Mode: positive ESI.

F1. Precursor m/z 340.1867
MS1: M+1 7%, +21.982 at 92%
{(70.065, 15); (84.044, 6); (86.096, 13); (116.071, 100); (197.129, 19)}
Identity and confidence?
Composition C16H26N3O5+; not identified further. Eluted at 7.9 min. Collision energy 32.
Fragment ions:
  197.129: C10H17N2O2+
  116.071: C5H10NO2+
  86.096: C5H12N+
  84.044: C4H6NO+
  70.065: C4H8N+

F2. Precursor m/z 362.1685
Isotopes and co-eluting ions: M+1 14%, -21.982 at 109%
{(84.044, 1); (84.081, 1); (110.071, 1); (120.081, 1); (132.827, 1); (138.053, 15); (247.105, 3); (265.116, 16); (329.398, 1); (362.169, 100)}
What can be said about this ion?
C16H25N3NaO5+; most likely C16H25N3O5 as [M+Na]+. No structure assigned. Eluted at 7.9 min. Collision energy 32.
Fragment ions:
  362.169: precursor
  265.116: C11H18N2NaO4+
  247.105: C11H16N2NaO3+
  138.053: C5H9NNaO2+
  120.081: C8H10N+
  110.071: C5H8N3+
  84.081: C5H10N+
  84.044: C4H6NO+
Chance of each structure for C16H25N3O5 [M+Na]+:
  CCC(C)C(NC(=O)C1CCC(=O)N1)C(=O)N1CCCC1C(=O)O: 0.29
  CC(C)CC(NC(=O)C1CCC(=O)N1)C(=O)N1CCCC1C(=O)O: 0.26
  not listed: 0.45

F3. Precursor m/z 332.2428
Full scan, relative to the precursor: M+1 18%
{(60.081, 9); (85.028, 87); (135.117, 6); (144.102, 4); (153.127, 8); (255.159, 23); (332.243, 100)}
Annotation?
Lipid: CAR 10:0;O (C17H33NO5, [M+H]+). The places of the oxygens and of any double bond are not determined. Eluted at 8.0 min. Collision energy 32.
Fragment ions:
  332.243: precursor
  255.159: C14H23O4+
  153.127: C10H17O+
  144.102: C7H14NO2+
  135.117: C10H15+
  85.028: C4H5O2+
  60.081: C3H10N+

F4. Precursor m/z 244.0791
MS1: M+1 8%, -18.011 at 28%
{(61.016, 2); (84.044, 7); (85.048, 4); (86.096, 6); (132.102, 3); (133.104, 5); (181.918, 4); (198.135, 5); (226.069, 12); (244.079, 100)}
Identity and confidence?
C8H15NNaO6+; most likely C8H15NO6 as [M+Na]+. No structure assigned. Class: Organooxygen compounds. Eluted at 8.0 min. Collision energy 32.
Fragment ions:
  244.079: precursor
  226.069: C8H13NNaO5+
  132.102: C6H14NO2+
  86.096: C5H12N+
  84.044: C4H6NO+

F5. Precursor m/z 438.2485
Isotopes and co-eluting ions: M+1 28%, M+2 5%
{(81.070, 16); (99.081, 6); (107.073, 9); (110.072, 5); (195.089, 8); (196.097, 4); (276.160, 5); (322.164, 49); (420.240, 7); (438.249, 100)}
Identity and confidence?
Tentative composition C23H36NO7+. Eluted at 8.0 min. Collision energy 32.
Fragment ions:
  438.249: precursor
  322.164: C17H24NO5+
  276.160: C16H22NO3+
  196.097: C10H14NO3+
  195.089: C10H13NO3+•
  107.073: C7H9N+•
  99.081: C6H11O+
  81.070: C6H9+

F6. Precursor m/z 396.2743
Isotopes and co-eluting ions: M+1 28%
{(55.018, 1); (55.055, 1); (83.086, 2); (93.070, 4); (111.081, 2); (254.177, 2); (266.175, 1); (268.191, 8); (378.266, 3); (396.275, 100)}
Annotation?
Composition C22H38NO5+; not identified further. Eluted at 8.0 min. Collision energy 32.
Fragment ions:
  396.275: precursor
  268.191: C15H26NO3+
  266.175: C15H24NO3+
  111.081: C7H11O+
  93.070: C7H9+
  83.086: C6H11+
  55.055: C4H7+
  55.018: C3H3O+

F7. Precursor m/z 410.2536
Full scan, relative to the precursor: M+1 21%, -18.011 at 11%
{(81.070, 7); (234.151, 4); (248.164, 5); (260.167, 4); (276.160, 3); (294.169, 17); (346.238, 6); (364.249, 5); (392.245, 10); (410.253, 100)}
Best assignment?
Composition C22H36NO6+; not identified further. Eluted at 8.0 min. Collision energy 32.
Fragment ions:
  410.253: precursor
  392.245: C22H34NO5+
  364.249: C21H34NO4+
  346.238: C21H32NO3+
  294.169: C16H24NO4+
  276.160: C16H22NO3+
  248.164: C15H22NO2+
  81.070: C6H9+

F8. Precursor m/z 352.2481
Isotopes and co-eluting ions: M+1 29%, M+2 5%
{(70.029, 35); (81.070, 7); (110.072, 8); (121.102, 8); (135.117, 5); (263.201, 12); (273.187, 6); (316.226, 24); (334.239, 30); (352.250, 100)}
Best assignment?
Composition C20H34NO4+; not identified further. Eluted at 8.0 min. Collision energy 32.
Fragment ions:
  352.250: precursor
  334.239: C20H32NO3+
  316.226: C20H30NO2+
  263.201: C17H27O2+
  135.117: C10H15+
  121.102: C9H13+
  81.070: C6H9+
  70.029: C3H4NO+

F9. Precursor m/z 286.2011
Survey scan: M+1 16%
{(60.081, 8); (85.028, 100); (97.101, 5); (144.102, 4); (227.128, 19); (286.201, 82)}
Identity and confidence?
Composition C15H28NO4+; not identified further. Class: Fatty Acyls. Eluted at 8.1 min. Collision energy 32.
Fragment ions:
  286.201: precursor
  227.128: C12H19O4+
  97.101: C7H13+
  85.028: C4H5O2+
  60.081: C3H10N+

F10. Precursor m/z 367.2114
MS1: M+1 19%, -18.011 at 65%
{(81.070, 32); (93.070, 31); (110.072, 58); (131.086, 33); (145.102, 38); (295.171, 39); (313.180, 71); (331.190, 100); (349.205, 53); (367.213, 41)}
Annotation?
Composition C20H31O6+; not identified further. Eluted at 8.1 min. Collision energy 32.
Fragment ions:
  367.213: precursor
  331.190: C20H27O4+
  313.180: C20H25O3+
  145.102: C11H13+
  131.086: C10H11+
  93.070: C7H9+
  81.070: C6H9+

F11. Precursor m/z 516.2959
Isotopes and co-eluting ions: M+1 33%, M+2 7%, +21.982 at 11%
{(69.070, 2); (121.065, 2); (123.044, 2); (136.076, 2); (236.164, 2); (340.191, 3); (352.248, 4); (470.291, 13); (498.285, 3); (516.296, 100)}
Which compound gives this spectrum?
C29H42NO7+; most likely C29H41NO7 as [M+H]+. No structure assigned. Eluted at 8.1 min. Collision energy 32.
Fragment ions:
  516.296: precursor
  498.285: C29H40NO6+
  470.291: C28H40NO5+
  352.248: C20H34NO4+
  340.191: C21H26NO3+
  236.164: C14H22NO2+
  136.076: C8H10NO+
  123.044: C7H7O2+
  121.065: C8H9O+
  69.070: C5H9+

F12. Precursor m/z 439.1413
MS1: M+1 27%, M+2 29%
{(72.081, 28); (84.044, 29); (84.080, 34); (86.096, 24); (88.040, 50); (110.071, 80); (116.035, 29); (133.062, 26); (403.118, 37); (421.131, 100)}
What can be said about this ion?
No confident match or formula. Eluted at 8.2 min. Collision energy 32.

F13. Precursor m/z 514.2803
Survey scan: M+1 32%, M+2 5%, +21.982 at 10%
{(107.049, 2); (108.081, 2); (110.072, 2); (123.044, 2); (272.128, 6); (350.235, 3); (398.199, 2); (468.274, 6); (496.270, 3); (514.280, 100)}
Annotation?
Composition C29H40NO7+; not identified further. Eluted at 8.2 min. Collision energy 32.
Fragment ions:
  514.280: precursor
  496.270: C29H38NO6+
  468.274: C28H38NO5+
  272.128: C16H18NO3+
  123.044: C7H7O2+
  108.081: C7H10N+
  107.049: C7H7O+

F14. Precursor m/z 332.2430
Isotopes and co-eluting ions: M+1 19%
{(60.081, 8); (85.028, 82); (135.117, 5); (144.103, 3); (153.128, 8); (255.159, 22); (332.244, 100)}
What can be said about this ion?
Level 3: CAR 10:0;O | C17H33NO5 | [M+H]+. Only the carbons, unsaturation and extra oxygens of the chain are known. Eluted at 8.2 min. Collision energy 32.
Fragment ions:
  332.244: precursor
  255.159: C14H23O4+
  153.128: C10H17O+
  135.117: C10H15+
  85.028: C4H5O2+
  60.081: C3H10N+

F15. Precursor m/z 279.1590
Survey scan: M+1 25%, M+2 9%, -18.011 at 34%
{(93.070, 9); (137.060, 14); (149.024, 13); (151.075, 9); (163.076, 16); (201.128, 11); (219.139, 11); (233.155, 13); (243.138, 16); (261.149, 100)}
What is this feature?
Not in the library, but it fragments like 9a-hydroxy-3,4a,5-trimethyl-5,6,7,8,8a,9-hexahydro-4H-benzo[f][1]benzofuran-2-one (CC1=C2CC3(C)C(C)CCCC3CC2(O)OC1=O) offset by +27.9949 = +CO. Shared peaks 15, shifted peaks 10. So [M+H]+ of C16H22O4. The link is tentative. Eluted at 8.2 min. Collision energy 32.
Fragment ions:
  261.149: C16H21O3+
  243.138: C16H19O2+
  163.076: C10H11O2+
  151.075: C9H11O2+
  137.060: C8H9O2+
  93.070: C7H9+

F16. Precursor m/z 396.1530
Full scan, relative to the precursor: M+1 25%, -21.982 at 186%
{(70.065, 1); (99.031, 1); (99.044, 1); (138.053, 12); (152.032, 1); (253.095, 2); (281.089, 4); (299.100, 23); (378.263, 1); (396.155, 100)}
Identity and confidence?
C19H23N3NaO5+; most likely C19H23N3O5 as [M+Na]+. No structure assigned. Eluted at 8.2 min. Collision energy 32.
Fragment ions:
  396.155: precursor
  299.100: C14H16N2NaO4+
  281.089: C14H14N2NaO3+
  253.095: C13H14N2NaO2+
  152.032: C5H7NNaO3+
  138.053: C5H9NNaO2+
  99.044: C5H7O2+
  70.065: C4H8N+
Chance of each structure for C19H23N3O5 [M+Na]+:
  O=C1CCC(C(=O)NC(Cc2ccccc2)C(=O)N2CCCC2C(=O)O)N1: 0.48
  CC(C)CC(C(=O)N1CCCC1C(=O)O)n1c(O)nc2ccccc2c1=O: 0.05
  not listed: 0.47

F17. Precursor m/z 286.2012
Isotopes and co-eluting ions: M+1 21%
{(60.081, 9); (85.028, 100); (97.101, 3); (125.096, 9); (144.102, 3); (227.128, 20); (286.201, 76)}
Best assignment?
Composition C15H28NO4+; not identified further. Class: Fatty Acyls. Eluted at 8.3 min. Collision energy 32.
Fragment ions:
  286.201: precursor
  227.128: C12H19O4+
  125.096: C8H13O+
  85.028: C4H5O2+
  60.081: C3H10N+

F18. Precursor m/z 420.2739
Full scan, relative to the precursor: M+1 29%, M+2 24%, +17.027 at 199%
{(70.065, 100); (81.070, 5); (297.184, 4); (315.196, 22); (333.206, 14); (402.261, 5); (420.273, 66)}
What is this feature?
Tentative composition C24H38NO5+. Eluted at 8.3 min. Collision energy 32.
Fragment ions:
  420.273: precursor
  333.206: C20H29O4+
  315.196: C20H27O3+
  81.070: C6H9+
  70.065: C4H8N+

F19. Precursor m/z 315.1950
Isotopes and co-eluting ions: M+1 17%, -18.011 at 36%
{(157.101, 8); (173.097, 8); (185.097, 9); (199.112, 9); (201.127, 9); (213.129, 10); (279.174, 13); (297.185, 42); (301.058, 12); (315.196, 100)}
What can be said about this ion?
Composition C20H27O3+; not identified further. Eluted at 8.3 min. Collision energy 32.
Fragment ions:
  315.196: precursor
  297.185: C20H25O2+
  279.174: C20H23O+
  201.127: C14H17O+
  199.112: C14H15O+
  173.097: C12H13O+
  157.101: C12H13+

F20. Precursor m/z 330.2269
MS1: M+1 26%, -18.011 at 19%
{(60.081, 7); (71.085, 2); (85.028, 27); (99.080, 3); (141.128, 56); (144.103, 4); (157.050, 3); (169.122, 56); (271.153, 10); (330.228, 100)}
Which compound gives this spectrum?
acylcarnitine; CAR 10:1;O; C17H31NO5; [M+H]+. Eluted at 8.3 min. Collision energy 32.
Fragment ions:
  330.228: precursor
  169.122: C10H17O2+
  157.050: C7H9O4+
  141.128: C9H17O+
  99.080: C6H11O+
  85.028: C4H5O2+
  60.081: C3H10N+

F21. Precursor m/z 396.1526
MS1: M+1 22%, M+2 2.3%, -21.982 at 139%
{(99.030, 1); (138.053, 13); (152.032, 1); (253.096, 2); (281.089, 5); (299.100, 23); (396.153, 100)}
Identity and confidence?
C19H23N3NaO5+; most likely C19H23N3O5 as [M+Na]+. No structure assigned. Eluted at 8.3 min. Collision energy 32.
Fragment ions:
  396.153: precursor
  299.100: C14H16N2NaO4+
  281.089: C14H14N2NaO3+
  138.053: C5H9NNaO2+
Chance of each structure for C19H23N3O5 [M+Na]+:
  O=C1CCC(C(=O)NC(Cc2ccccc2)C(=O)N2CCCC2C(=O)O)N1: 0.48
  CC(C)CC(C(=O)N1CCCC1C(=O)O)n1c(O)nc2ccccc2c1=O: 0.05
  not listed: 0.47

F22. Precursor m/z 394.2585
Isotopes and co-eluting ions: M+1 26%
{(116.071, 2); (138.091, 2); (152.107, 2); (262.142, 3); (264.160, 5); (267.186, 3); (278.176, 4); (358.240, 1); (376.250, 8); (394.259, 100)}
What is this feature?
Composition C22H36NO5+; not identified further. Eluted at 8.3 min. Collision energy 32.
Fragment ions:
  394.259: precursor
  376.250: C22H34NO4+
  278.176: C16H24NO3+
  264.160: C15H22NO3+
  152.107: C9H14NO+
  138.091: C8H12NO+
  116.071: C5H10NO2+

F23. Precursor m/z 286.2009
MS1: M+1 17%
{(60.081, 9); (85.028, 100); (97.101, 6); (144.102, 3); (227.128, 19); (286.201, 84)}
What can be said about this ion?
Composition C15H28NO4+; not identified further. Class: Fatty Acyls. Eluted at 8.3 min. Collision energy 32.
Fragment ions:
  286.201: precursor
  227.128: C12H19O4+
  97.101: C7H13+
  85.028: C4H5O2+
  60.081: C3H10N+

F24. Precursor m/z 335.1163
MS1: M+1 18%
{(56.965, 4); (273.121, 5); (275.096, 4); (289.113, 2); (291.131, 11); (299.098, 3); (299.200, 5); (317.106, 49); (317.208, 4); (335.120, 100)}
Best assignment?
Not annotated. Eluted at 8.3 min. Collision energy 32.

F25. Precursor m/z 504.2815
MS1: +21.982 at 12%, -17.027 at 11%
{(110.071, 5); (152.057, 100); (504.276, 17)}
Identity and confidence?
Composition C25H38N5O6+; not identified further. Class: Fatty Acyls. Eluted at 8.3 min. Collision energy 32.
Fragment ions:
  152.057: C5H6N5O+
  110.071: C5H8N3+

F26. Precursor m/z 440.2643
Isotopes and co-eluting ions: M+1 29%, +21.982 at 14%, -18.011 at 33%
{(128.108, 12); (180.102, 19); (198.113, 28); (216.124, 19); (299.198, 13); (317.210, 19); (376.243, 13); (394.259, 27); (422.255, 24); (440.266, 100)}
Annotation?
Ion C23H38NO7+; neutral C23H37NO7, RDBE 6; structure open. Eluted at 8.4 min. Collision energy 32.
Fragment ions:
  440.266: precursor
  422.255: C23H36NO6+
  394.259: C22H36NO5+
  317.210: C20H29O3+
  216.124: C10H18NO4+
  198.113: C10H16NO3+
  180.102: C10H14NO2+
  128.108: C7H14NO+

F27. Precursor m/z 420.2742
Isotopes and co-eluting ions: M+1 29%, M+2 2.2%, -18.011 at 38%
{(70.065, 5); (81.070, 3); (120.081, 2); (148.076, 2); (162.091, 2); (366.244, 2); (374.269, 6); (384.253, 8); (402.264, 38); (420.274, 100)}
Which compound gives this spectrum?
Composition C24H38NO5+; not identified further. Eluted at 8.4 min. Collision energy 32.
Fragment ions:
  420.274: precursor
  402.264: C24H36NO4+
  384.253: C24H34NO3+
  374.269: C23H36NO3+
  366.244: C24H32NO2+
  162.091: C10H12NO+
  148.076: C9H10NO+
  120.081: C8H10N+
  81.070: C6H9+
  70.065: C4H8N+

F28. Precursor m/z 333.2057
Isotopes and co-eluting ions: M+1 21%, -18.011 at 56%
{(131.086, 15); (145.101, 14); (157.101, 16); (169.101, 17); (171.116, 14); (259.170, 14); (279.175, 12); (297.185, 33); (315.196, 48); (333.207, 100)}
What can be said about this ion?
Level 3: related to the [M+H-H2O]+ ion of PGB1, CCCCCC(O)C=CC1=C(CCCCCCC(=O)O)C(=O)CC1, with +O -H2 (+13.9793 Da). (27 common, 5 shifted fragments) Ion formula C20H29O4+. The scaffold is a hypothesis. Eluted at 8.4 min. Collision energy 32.
Fragment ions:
  333.207: precursor
  315.196: C20H27O3+
  297.185: C20H25O2+
  279.175: C20H23O+
  171.116: C13H15+
  169.101: C13H13+
  157.101: C12H13+
  145.101: C11H13+
  131.086: C10H11+

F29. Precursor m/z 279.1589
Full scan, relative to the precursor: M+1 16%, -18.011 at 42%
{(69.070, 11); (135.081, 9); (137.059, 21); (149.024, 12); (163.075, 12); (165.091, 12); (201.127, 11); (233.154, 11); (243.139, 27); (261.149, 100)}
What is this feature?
Composition C16H23O4+; not identified further. Eluted at 8.4 min. Collision energy 32.
Fragment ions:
  261.149: C16H21O3+
  243.139: C16H19O2+
  233.154: C15H21O2+
  201.127: C14H17O+
  165.091: C10H13O2+
  163.075: C10H11O2+
  149.024: C8H5O3+
  137.059: C8H9O2+
  135.081: C9H11O+
  69.070: C5H9+

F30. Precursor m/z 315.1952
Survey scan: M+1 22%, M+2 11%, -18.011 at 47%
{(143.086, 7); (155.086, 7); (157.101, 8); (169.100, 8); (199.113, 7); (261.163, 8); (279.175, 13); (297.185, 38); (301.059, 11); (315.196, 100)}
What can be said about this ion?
Level 3: related to the [M+H-H2O]+ ion of 5,9-dimethyltetracyclo[11.2.1.0,.0,]hexadecane-5,14-dicarboxylic acid, CC1(C(=O)O)CCCC2(C)C3CCC4CC3(CCC12)CC4C(=O)O, with -H2 (-2.0157 Da). (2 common, 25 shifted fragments) That gives C20H27O3+. Treat the relationship as a lead only. Possibly an in-source product of F28. Eluted at 8.4 min. Collision energy 32.
Fragment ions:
  315.196: precursor
  297.185: C20H25O2+
  279.175: C20H23O+
  261.163: C20H21+
  157.101: C12H13+
  155.086: C12H11+
  143.086: C11H11+

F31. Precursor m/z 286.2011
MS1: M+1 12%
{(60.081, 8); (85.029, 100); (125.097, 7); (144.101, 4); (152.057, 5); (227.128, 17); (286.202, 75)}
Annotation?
Composition C15H28NO4+; not identified further. Class: Fatty Acyls. Eluted at 8.4 min. Collision energy 32.
Fragment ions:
  286.202: precursor
  227.128: C12H19O4+
  125.097: C8H13O+
  85.029: C4H5O2+
  60.081: C3H10N+

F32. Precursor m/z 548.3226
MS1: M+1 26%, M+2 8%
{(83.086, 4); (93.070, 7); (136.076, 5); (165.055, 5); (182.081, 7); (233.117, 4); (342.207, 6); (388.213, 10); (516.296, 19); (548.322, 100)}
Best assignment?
C30H46NO8+; most likely C30H45NO8 as [M+H]+. No structure assigned. Eluted at 8.4 min. Collision energy 32.
Fragment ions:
  548.322: precursor
  516.296: C29H42NO7+
  388.213: C22H30NO5+
  342.207: C21H28NO3+
  233.117: C14H17O3+
  182.081: C9H12NO3+
  165.055: C9H9O3+
  136.076: C8H10NO+
  93.070: C7H9+
  83.086: C6H11+

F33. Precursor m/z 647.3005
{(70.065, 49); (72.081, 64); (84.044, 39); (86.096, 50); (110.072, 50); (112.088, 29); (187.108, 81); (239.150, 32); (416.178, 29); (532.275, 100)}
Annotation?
C25H43N8O12+; most likely C25H42N8O12 as [M+H]+. No structure assigned. Class: Polypeptides. Eluted at 8.4 min. Collision energy 32.
Fragment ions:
  239.150: C11H19N4O2+
  187.108: C8H15N2O3+
  112.088: C5H10N3+
  110.072: C5H8N3+
  86.096: C5H12N+
  84.044: C4H6NO+
  72.081: C4H10N+
  70.065: C4H8N+
Chance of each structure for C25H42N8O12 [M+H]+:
  CC(C)C(NC(=O)C(N)CC(=O)O)C(=O)NC(CCCNC(=N)N)C(=O)NC(CCC(=O)O)C(=O)NC(CCC(=O)O)C(=O)O (in silico): 0.20
  not listed: 0.80

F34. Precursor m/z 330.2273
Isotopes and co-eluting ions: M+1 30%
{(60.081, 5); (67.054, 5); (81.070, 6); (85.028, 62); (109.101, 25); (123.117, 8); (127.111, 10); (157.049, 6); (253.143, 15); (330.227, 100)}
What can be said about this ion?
acylcarnitine; CAR 10:1;O; C17H31NO5; [M+H]+. Eluted at 8.4 min. Collision energy 32.
Fragment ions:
  330.227: precursor
  253.143: C14H21O4+
  157.049: C7H9O4+
  127.111: C8H15O+
  123.117: C9H15+
  109.101: C8H13+
  85.028: C4H5O2+
  81.070: C6H9+
  67.054: C5H7+
  60.081: C3H10N+

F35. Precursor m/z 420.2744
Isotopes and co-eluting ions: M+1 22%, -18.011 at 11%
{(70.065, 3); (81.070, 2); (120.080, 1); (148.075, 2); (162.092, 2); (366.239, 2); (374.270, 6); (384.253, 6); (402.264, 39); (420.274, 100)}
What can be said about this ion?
Composition C24H38NO5+; not identified further. Eluted at 8.4 min. Collision energy 32.
Fragment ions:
  420.274: precursor
  402.264: C24H36NO4+
  384.253: C24H34NO3+
  374.270: C23H36NO3+
  162.092: C10H12NO+
  148.075: C9H10NO+
  81.070: C6H9+
  70.065: C4H8N+

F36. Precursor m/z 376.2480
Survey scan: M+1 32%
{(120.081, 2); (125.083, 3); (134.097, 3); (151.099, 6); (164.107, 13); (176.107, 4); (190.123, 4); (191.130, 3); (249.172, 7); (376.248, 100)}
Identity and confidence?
Composition C22H34NO4+; not identified further. Eluted at 8.4 min. Collision energy 32.
Fragment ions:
  376.248: precursor
  249.172: C15H23NO2+•
  191.130: C12H17NO+•
  190.123: C12H16NO+
  176.107: C11H14NO+
  164.107: C10H14NO+
  151.099: C9H13NO+•
  134.097: C9H12N+
  120.081: C8H10N+

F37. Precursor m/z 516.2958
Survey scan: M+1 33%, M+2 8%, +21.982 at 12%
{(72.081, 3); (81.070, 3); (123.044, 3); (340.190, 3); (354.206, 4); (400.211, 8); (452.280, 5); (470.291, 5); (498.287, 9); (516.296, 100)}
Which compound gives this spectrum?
Composition C29H42NO7+; not identified further. Eluted at 8.5 min. Collision energy 32.
Fragment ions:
  516.296: precursor
  498.287: C29H40NO6+
  470.291: C28H40NO5+
  452.280: C28H38NO4+
  400.211: C23H30NO5+
  354.206: C22H28NO3+
  340.190: C21H26NO3+
  123.044: C7H7O2+
  81.070: C6H9+
  72.081: C4H10N+

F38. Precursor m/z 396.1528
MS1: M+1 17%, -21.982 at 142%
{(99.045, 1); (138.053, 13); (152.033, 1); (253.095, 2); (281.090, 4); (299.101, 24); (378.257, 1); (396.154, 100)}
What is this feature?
C19H23N3NaO5+; most likely C19H23N3O5 as [M+Na]+. No structure assigned. Eluted at 8.5 min. Collision energy 32.
Fragment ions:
  396.154: precursor
  299.101: C14H16N2NaO4+
  281.090: C14H14N2NaO3+
  253.095: C13H14N2NaO2+
  138.053: C5H9NNaO2+
Chance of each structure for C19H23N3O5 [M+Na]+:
  O=C1CCC(C(=O)NC(Cc2ccccc2)C(=O)N2CCCC2C(=O)O)N1: 0.48
  CC(C)CC(C(=O)N1CCCC1C(=O)O)n1c(O)nc2ccccc2c1=O: 0.05
  not listed: 0.47

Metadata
Organism or sample type: Homo sapiens
Mass spectrometer: Thermo Q Exactive HF-X Orbitrap
Material: seminal plasma
Birth outcome: Not-live birth
Clinical group: low semen quality
This injection: chromatography: Reversed phase; Acquity UPLC HSS T3 C18 (100 x 2.1mm, 1.8um); seminal quality: LSQ
Data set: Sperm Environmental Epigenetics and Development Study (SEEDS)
